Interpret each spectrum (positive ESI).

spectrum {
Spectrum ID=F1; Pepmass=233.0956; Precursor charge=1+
56.0500: 5 [C3H6N+]
59.0609: 9 [C2H7N2+]
60.0449: 3
74.0061: 6 [C2H4NS+]
74.0604: 46 [C3H8NO+]
86.0965: 8 [C5H12N+]
87.0264: 4
100.0393: 13 [C4H6NO2+]
101.0711: 23 [C4H9N2O+]
104.0529: 4 [C4H10NS+]
128.0532: 68 [C6H10NS+]
129.0565: 4
129.1024: 3
132.1023: 12 [C6H14NO2+]
146.0639: 11 [C6H12NOS+ (C3H5NO2 lost)]
156.1020: 4 [C8H14NO2+ (CH3NOS lost)]
164.9300: 4
174.0587: 100 [C7H12NO2S+ (C2H5NO lost)]
174.1129: 4 [C8H16NO3+ (CHNS lost)]
175.0622: 10
176.0542: 4
187.0904: 25 [C8H15N2OS+ (CH2O2 lost)]
187.1446: 6
188.0936: 4
193.9306: 16
211.9414: 5
216.1234: 6
233.0955: 73 [C9H17N2O3S+ (precursor)]
}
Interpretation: Ion C9H17N2O3S+, likely [M+H]+ of C9H16N2O3S; structure open. Likely class: Carboxylic acids and derivatives. RT 0.6 min.
Ranked candidates for C9H16N2O3S [M+H]+: CC(=O)NCC1NC(C(=O)O)C(C)(C)S1 (in silico): 12%; not listed: 88%

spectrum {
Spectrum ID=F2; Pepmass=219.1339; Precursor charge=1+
55.0547: 14 [C4H7+]
60.0449: 100 [C2H6NO+]
83.0493: 7 [C5H7O+]
86.0965: 57 [C5H12N+]
87.0553: 7 [C3H7N2O+]
90.9767: 19
98.0966: 11 [C6H12N+]
100.0758: 12 [C5H10NO+]
101.0598: 32 [C5H9O2+]
102.0631: 6
111.0443: 6 [C6H7O2+]
118.0865: 17 [C5H12NO2+]
126.0916: 73 [C7H12NO+ (C2H7NO3 lost)]
127.0950: 16
132.1023: 100 [C6H14NO2+ (C3H5NO2 lost)]
133.1057: 6
144.1022: 82 [C7H14NO2+ (C2H5NO2 lost)]
145.1055: 17
154.0863: 20 [C8H12NO2+ (CH7NO2 lost)]
154.9417: 10
155.0899: 6
160.0758: 5
172.9526: 17
173.0748: 4
173.1288: 52 [C8H17N2O2+ (CH2O2 lost)]
201.1242: 8 [C9H17N2O3+ (H2O lost)]
202.1079: 5 [C9H16NO4+ (NH3 lost)]
219.1327: 19 [C9H19N2O4+ (precursor)]
}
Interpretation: Ion C9H19N2O4+, likely [M+H]+ of C9H18N2O4; structure open. Likely class: Carboxylic acids and derivatives. RT 0.6 min.

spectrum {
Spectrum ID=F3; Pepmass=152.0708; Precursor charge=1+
82.0139: 2
83.0147: 2
84.0115: 3
88.9903: 3
89.0598: 2
93.0699: 2
95.0856: 2
100.0244: 9
101.0253: 5
102.0219: 5
105.0035: 3
106.0042: 3
107.0009: 4
107.0493: 3
110.0602: 81 [C6H8NO+ (C2H2O lost)]
111.0441: 3
111.0635: 5
111.0807: 2
111.9685: 3
112.0064: 3
118.0352: 2
120.0329: 2
125.0711: 2
128.0195: 13
129.0199: 11
130.0172: 16
134.0605: 4 [C8H8NO+ (H2O lost)]
152.0708: 100 [C8H10NO2+ (precursor)]
}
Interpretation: Best structure, with high confidence: Acetaminophen, CC(=O)Nc1ccc(O)cc1 (C8H9NO2, [M+H]+). Likely class: Phenols. RT 0.8 min.
Ranked candidates for C8H9NO2 [M+H]+: Acetaminophen, CC(=O)Nc1ccc(O)cc1: 91%; not listed: 9%

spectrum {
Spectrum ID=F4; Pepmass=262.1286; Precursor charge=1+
53.0393: 2
100.0758: 100 [C5H10NO+]
101.0600: 6 [C5H9O2+]
101.0793: 5
109.0286: 79 [C6H5O2+]
110.0320: 4
118.0867: 8 [C5H12NO2+]
120.0810: 3
126.0554: 5 [C6H8NO2+]
127.0393: 3
161.9597: 2
164.9304: 6
184.0977: 3
202.1082: 4
208.0972: 90 [C11H14NO3+ (3 H2O lost)]
209.1007: 11
226.1076: 19 [C11H16NO4+ (2 H2O lost)]
244.1180: 17 [C11H18NO5+ (H2O lost)]
262.1290: 18 [C11H20NO6+ (precursor)]
}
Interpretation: Ion C11H20NO6+, likely [M+H]+ of C11H19NO6; structure open. RT 1.0 min.
Ranked candidates for C11H19NO6 [M+H]+: CC(O)(CC(=O)O)CC(=O)NCCCCC(=O)O (in silico): 14%; not listed: 86%

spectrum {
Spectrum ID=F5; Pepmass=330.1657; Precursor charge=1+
75.8857: 6
86.0967: 13 [C5H12N+]
98.0601: 100 [C5H8NO+]
101.0712: 73 [C4H9N2O+]
114.0663: 15 [C4H8N3O+]
157.1337: 7 [C8H17N2O+]
166.0864: 28 [C9H12NO2+]
181.0973: 14 [C9H13N2O2+]
186.1131: 16 [C9H16NO3+]
188.1288: 7 [C9H18NO3+]
194.0817: 24 [C10H12NO3+]
198.1243: 7 [C9H16N3O2+]
212.0918: 15 [C10H14NO4+]
230.1022: 9 [C10H16NO5+]
254.7974: 8
268.1656: 14 [C13H22N3O3+ (CH2O3 lost)]
330.1685: 10 [C14H24N3O6+ (precursor)]
}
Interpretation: Ion C14H24N3O6+, likely [M+H]+ of C14H23N3O6; structure open. RT 0.7 min.

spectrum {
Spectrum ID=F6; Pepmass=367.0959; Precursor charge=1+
69.0450: 10 [C3H5N2+]
70.0655: 8 [C4H8N+]
87.0264: 14 [C4H7S+]
107.0493: 25 [C7H7O+]
113.0347: 11 [C4H5N2O2+]
114.0375: 23 [C5H8NS+]
122.0604: 6 [C7H8NO+]
126.0376: 6 [C6H8NS+]
128.0530: 16 [C6H10NS+]
133.0285: 8 [C8H5O2+]
134.0603: 7 [C8H8NO+]
136.0761: 7 [C8H10NO+]
143.0641: 8 [C6H11N2S+]
148.0759: 4 [C9H10NO+]
160.0428: 100 [C6H10NO2S+]
161.0461: 8
163.0866: 7 [C9H11N2O+]
174.0584: 8 [C7H12NO2S+]
180.0658: 4 [C9H10NO3+]
183.0590: 13 [C8H11N2OS+]
189.0696: 79
190.0729: 9
191.0816: 13 [C10H11N2O2+]
243.1130: 10 [C14H15N2O2+]
277.1010: 4 [C14H17N2O2S+ (C2H2O4 lost)]
305.0956: 5 [C15H17N2O3S+ (CH2O3 lost)]
323.1053: 13
367.0969: 5 [C16H19N2O6S+ (precursor)]
}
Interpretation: Ion C16H19N2O6S+, likely [M+H]+ of C16H18N2O6S; structure open. RT 0.5 min.

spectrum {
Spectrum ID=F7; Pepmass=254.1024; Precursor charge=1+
50.9572: 2
55.0547: 20 [C4H7+]
85.0285: 3
89.0598: 7 [C4H9O2+]
90.9767: 4
101.0598: 26 [C5H9O2+]
103.0390: 5 [C4H7O3+]
112.0396: 7 [C5H6NO2+]
133.0861: 3
140.0346: 100 [C6H6NO3+]
141.0381: 5
149.0383: 2
154.0500: 98 [C7H8NO3+]
155.0532: 7
160.0758: 5 [C10H10NO+ (C2H6O4 lost)]
162.8924: 3
170.0270: 3
204.9286: 3
213.9230: 6
217.9181: 3
227.1755: 4
231.7801: 3
232.9279: 5
239.1488: 5
246.9521: 3
250.0694: 2
254.1022: 21 [C12H16NO5+ (precursor)]
}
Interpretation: Composition C12H16NO5+; not identified further. RT 1.1 min.

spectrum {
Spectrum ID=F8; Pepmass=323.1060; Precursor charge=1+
55.0547: 5 [C4H7+]
69.0339: 21 [C4H5O+]
69.0451: 9 [C3H5N2+]
70.0655: 18 [C4H8N+]
81.0337: 4 [C5H5O+]
83.0493: 12 [C5H7O+]
84.0809: 4 [C5H10N+]
85.0286: 5 [C4H5O2+]
87.0265: 5 [C4H7S+]
99.0442: 37 [C5H7O2+]
100.0760: 4
101.0598: 10 [C5H9O2+]
107.0494: 29 [C7H7O+]
117.0549: 5 [C5H9O3+]
126.0376: 7 [C6H8NS+]
127.0394: 10 [C6H7O3+]
128.0532: 7 [C6H10NS+]
136.0762: 9 [C8H10NO+]
143.0640: 5 [C6H11N2S+]
145.0498: 39 [C6H9O4+]
160.0429: 8 [C6H10NO2S+]
189.0697: 100 [C7H13N2O2S+]
190.0730: 8
191.0653: 4
223.1080: 9 [C11H15N2O3+ (C4H4OS lost)]
277.1010: 7 [C14H17N2O2S+ (CH2O2 lost)]
305.0961: 5 [C15H17N2O3S+ (H2O lost)]
323.1066: 28 [C15H19N2O4S+ (precursor)]
}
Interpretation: Composition C15H19N2O4S+; not identified further. RT 0.5 min.
